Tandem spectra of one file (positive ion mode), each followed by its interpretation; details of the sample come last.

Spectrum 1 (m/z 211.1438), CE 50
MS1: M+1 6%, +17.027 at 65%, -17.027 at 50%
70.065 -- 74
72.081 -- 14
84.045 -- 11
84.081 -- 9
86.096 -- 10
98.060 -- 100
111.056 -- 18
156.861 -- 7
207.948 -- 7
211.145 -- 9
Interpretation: The ion is C11H19N2O2+. Likely class: Carboxylic acids and derivatives. Estimated probability 1.00. It comes off at 8.8 min.
Peaks:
70.065 C4H8N+
72.081 C4H10N+
84.045 C4H6NO+
84.081 C5H10N+
86.096 C5H12N+
98.060 C5H8NO+
111.056 C5H7N2O+
211.145 precursor

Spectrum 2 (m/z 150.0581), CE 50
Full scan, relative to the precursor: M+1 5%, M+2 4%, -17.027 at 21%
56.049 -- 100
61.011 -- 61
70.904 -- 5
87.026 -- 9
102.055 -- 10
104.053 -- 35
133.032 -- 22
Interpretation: Level 2: Methionine | C5H11NO2S | [M+H]+ | OC(=O)C(N)CCSC. (Carboxylic acids and derivatives). It comes off at 8.8 min.
Peaks:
56.049 C3H6N+ (C2H6O2S lost)
61.011 C2H5S+ (C3H7NO2 lost)
102.055 C4H8NO2+ (CH4S lost)
104.053 C4H10NS+ (CH2O2 lost)
133.032 C5H9O2S+ (NH3 lost)

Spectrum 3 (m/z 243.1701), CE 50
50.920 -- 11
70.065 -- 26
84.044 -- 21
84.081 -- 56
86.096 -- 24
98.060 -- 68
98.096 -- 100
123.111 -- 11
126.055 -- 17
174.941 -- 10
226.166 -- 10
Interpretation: The ion is C12H23N2O3+. Estimated probability 0.96. It comes off at 8.8 min.
Peaks:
70.065 C4H8N+
84.044 C4H6NO+
84.081 C5H10N+
86.096 C5H12N+
98.060 C5H8NO+
98.096 C6H12N+
126.055 C6H8NO2+

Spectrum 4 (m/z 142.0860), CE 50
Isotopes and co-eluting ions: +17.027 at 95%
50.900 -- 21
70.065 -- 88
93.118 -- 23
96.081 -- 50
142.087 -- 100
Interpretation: The ion is C7H12NO2+. Estimated probability 0.99. It comes off at 8.8 min.
Peaks:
70.065 C4H8N+ (C3H4O2 lost)
96.081 C6H10N+ (CH2O2 lost)
142.087 precursor

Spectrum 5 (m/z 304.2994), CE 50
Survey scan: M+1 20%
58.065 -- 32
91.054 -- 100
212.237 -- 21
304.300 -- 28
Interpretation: Benzododecinium, CCCCCCCCCCCC[N+](C)(C)Cc1ccccc1 or a close isomer (C21H38N, [M]+). Likely class: Benzene and substituted derivatives. Estimated probability 0.97. It comes off at 8.8 min.
Peaks:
58.065 C3H8N+
91.054 C7H7+
212.237 C14H30N+ (C7H8 lost)
304.300 precursor
Structure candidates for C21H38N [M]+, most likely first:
Benzododecinium, CCCCCCCCCCCC[N+](C)(C)Cc1ccccc1 (0.97)
none of these (0.03)

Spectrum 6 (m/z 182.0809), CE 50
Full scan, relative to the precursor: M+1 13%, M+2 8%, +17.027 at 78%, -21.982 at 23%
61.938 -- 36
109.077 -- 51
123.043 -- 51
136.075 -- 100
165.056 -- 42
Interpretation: C9H12NO3+; most likely C9H11NO3 as [M+H]+. No structure assigned. Estimated probability 0.91. It comes off at 8.8 min.
Peaks:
123.043 C7H7O2+ (C2H5NO lost)
136.075 C8H10NO+ (CH2O2 lost)
Structure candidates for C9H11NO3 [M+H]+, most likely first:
Tyrosine, NC(Cc1ccc(O)cc1)C(=O)O (0.32)
2-[(2-hydroxyphenyl)methylamino]acetic acid, O=C(O)CNCc1ccccc1O (0.07)
o-Tyrosine, NC(Cc1ccccc1O)C(=O)O (0.05)
none of these (0.56)

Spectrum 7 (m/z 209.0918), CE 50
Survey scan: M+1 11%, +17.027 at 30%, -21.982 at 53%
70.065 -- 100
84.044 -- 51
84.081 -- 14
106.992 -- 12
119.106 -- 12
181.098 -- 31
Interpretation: The ion is C10H13N2O3+. Likely class: Carboxylic acids and derivatives. Estimated probability 1.00. It comes off at 8.8 min.
Peaks:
70.065 C4H8N+
84.044 C4H6NO+
84.081 C5H10N+
181.098 C9H13N2O2+ (CO lost)
Structure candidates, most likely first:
1,7-diazatricyclo[7.3.0.03,7]dodecane-2,6,8-trione, O=C1C2CCC(=O)N2C(=O)C2CCCN12 as [M+H]+ (0.21)
Cyclo(Pro-Glu), O=C(O)CCC1NC(=O)C2CCCN2C1=O as [M+H-H2O]+ (0.10)
PyroGlu-Pro, O=C1CCC(C(=O)N2CCCC2C(=O)O)N1 as [M+H-H2O]+ (0.06)
none of these (0.63)

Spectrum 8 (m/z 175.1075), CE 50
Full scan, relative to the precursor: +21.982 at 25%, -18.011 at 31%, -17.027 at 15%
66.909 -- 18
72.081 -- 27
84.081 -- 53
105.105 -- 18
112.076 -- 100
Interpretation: C7H15N2O3+; most likely C7H14N2O3 as [M+H]+. No structure assigned. Likely class: Carboxylic acids and derivatives. Estimated probability 0.90. It comes off at 8.8 min.
Peaks:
72.081 C4H10N+
84.081 C5H10N+ (C2H5NO3 lost)
112.076 C6H10NO+ (CH5NO2 lost)
Structure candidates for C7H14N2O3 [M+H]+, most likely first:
N-epsilon-Formyl-L-lysine, NC(CCCCNC=O)C(=O)O (0.31)
none of these (0.69)

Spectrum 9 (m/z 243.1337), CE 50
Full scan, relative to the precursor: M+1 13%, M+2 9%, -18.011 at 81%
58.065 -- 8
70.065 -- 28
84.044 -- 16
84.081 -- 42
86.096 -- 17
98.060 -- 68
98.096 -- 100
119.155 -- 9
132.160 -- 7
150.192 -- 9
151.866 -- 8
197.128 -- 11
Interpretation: The ion is C11H19N2O4+. Estimated probability 0.99. It comes off at 8.8 min.
Peaks:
58.065 C3H8N+
70.065 C4H8N+
84.044 C4H6NO+
84.081 C5H10N+
86.096 C5H12N+
98.060 C5H8NO+
98.096 C6H12N+
197.128 C10H17N2O2+ (CH2O2 lost)

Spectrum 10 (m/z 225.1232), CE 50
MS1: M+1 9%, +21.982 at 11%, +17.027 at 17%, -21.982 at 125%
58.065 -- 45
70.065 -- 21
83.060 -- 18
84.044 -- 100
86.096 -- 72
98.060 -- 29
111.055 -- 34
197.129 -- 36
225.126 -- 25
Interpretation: The ion is C11H17N2O3+. Estimated probability 0.99. It comes off at 8.8 min.
Peaks:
58.065 C3H8N+
70.065 C4H8N+
83.060 C4H7N2+
84.044 C4H6NO+
86.096 C5H12N+
98.060 C5H8NO+
111.055 C5H7N2O+
197.129 C10H17N2O2+ (CO lost)
225.126 precursor

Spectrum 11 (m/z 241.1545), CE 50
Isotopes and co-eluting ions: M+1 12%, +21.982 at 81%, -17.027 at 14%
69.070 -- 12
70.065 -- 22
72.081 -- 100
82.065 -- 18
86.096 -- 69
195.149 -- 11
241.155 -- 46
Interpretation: The ion is C12H21N2O3+. Likely class: Carboxylic acids and derivatives. Estimated probability 1.00. It comes off at 8.8 min.
Peaks:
69.070 C5H9+
70.065 C4H8N+
72.081 C4H10N+
82.065 C5H8N+
86.096 C5H12N+
195.149 C11H19N2O+ (CH2O2 lost)
241.155 precursor

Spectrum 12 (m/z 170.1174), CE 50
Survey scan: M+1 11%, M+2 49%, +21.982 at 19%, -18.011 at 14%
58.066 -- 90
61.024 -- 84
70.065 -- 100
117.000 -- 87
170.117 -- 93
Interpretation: The ion is C9H16NO2+. Estimated probability 0.98. It comes off at 8.8 min.
Peaks:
58.066 C3H8N+
70.065 C4H8N+
170.117 precursor

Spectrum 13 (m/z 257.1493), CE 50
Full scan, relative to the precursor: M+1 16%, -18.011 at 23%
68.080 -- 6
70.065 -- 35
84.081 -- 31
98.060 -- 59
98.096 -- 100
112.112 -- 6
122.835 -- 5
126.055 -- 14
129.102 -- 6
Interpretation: C12H21N2O4+; most likely C12H20N2O4 as [M+H]+. No structure assigned. Likely class: Carboxylic acids and derivatives. Estimated probability 0.76. It comes off at 8.8 min.
Peaks:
70.065 C4H8N+
84.081 C5H10N+
98.060 C5H8NO+
98.096 C6H12N+
112.112 C7H14N+
126.055 C6H8NO2+
129.102 C6H13N2O+
Structure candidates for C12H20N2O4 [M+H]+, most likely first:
CCC(C)C(NC(=O)CN1CCCC1=O)C(=O)O (0.10)
CC(C)CC(NC(=O)C1CCCN1C=O)C(=O)O (in silico) (0.06)
CCC(C)C(NC(=O)C1CCCN1C=O)C(=O)O (in silico) (0.05)
CC(C)CC(NC(=O)CN1CCCC1=O)C(=O)O (0.03)
none of these (0.76)

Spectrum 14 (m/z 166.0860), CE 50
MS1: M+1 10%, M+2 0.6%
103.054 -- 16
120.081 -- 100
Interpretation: [M+H]+ of Phenylalanine (C9H11NO2); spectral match. NC(Cc1ccccc1)C(=O)O A positional isomer or stereoisomer could give the same spectrum. Compound class: Organic acids and derivatives > Carboxylic acids and derivatives. It comes off at 8.8 min.
Peaks:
103.054 C8H7+ (CH5NO2 lost)
120.081 C8H10N+ (CH2O2 lost)

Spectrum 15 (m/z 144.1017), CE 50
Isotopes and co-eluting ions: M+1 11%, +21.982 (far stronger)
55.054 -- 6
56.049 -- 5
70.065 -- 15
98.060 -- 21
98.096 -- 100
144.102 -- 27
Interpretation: The ion is C7H14NO2+. Estimated probability 1.00. It comes off at 8.8 min.
Peaks:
55.054 C4H7+ (C3H7NO2 lost)
56.049 C3H6N+ (C4H8O2 lost)
70.065 C4H8N+ (C3H6O2 lost)
98.060 C5H8NO+ (C2H6O lost)
98.096 C6H12N+ (CH2O2 lost)
144.102 precursor

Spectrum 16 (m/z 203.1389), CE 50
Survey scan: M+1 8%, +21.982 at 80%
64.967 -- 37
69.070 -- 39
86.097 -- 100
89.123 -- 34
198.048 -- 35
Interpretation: The ion is C9H19N2O3+. Likely class: Carboxylic acids and derivatives. Estimated probability 0.93. It comes off at 8.8 min.
Peaks:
69.070 C5H9+
86.097 C5H12N+
Structure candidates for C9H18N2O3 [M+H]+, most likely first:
Leu-ala, CC(C)CC(N)C(=O)NC(C)C(=O)O (0.09)
Ala-Ile, CCC(C)C(NC(=O)C(C)N)C(=O)O (0.06)
H-ile-ala-oh, CCC(C)C(N)C(=O)NC(C)C(=O)O (0.05)
none of these (0.80)

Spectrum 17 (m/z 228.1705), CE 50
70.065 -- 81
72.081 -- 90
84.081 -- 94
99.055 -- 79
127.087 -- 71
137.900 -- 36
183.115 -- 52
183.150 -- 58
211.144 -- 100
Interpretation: The ion is C11H22N3O2+. Estimated probability 0.97. It comes off at 8.8 min.
Peaks:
70.065 C4H8N+
72.081 C4H10N+
84.081 C5H10N+
99.055 C4H7N2O+
127.087 C6H11N2O+
211.144 C11H19N2O2+ (NH3 lost)

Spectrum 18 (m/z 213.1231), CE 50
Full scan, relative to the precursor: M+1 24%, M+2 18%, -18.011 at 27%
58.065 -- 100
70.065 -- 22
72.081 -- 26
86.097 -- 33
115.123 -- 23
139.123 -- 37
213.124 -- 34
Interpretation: The ion is C10H17N2O3+. Estimated probability 0.99. It comes off at 8.8 min.
Peaks:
58.065 C3H8N+
70.065 C4H8N+
72.081 C4H10N+
86.097 C5H12N+
115.123 C6H15N2+ (C4H2O3 lost)
139.123 C8H15N2+ (C2H2O3 lost)
213.124 precursor

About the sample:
MS platform: Thermo Orbitrap Exploris 240
Run type: blank
Run details: material: Bacterial cells
Project: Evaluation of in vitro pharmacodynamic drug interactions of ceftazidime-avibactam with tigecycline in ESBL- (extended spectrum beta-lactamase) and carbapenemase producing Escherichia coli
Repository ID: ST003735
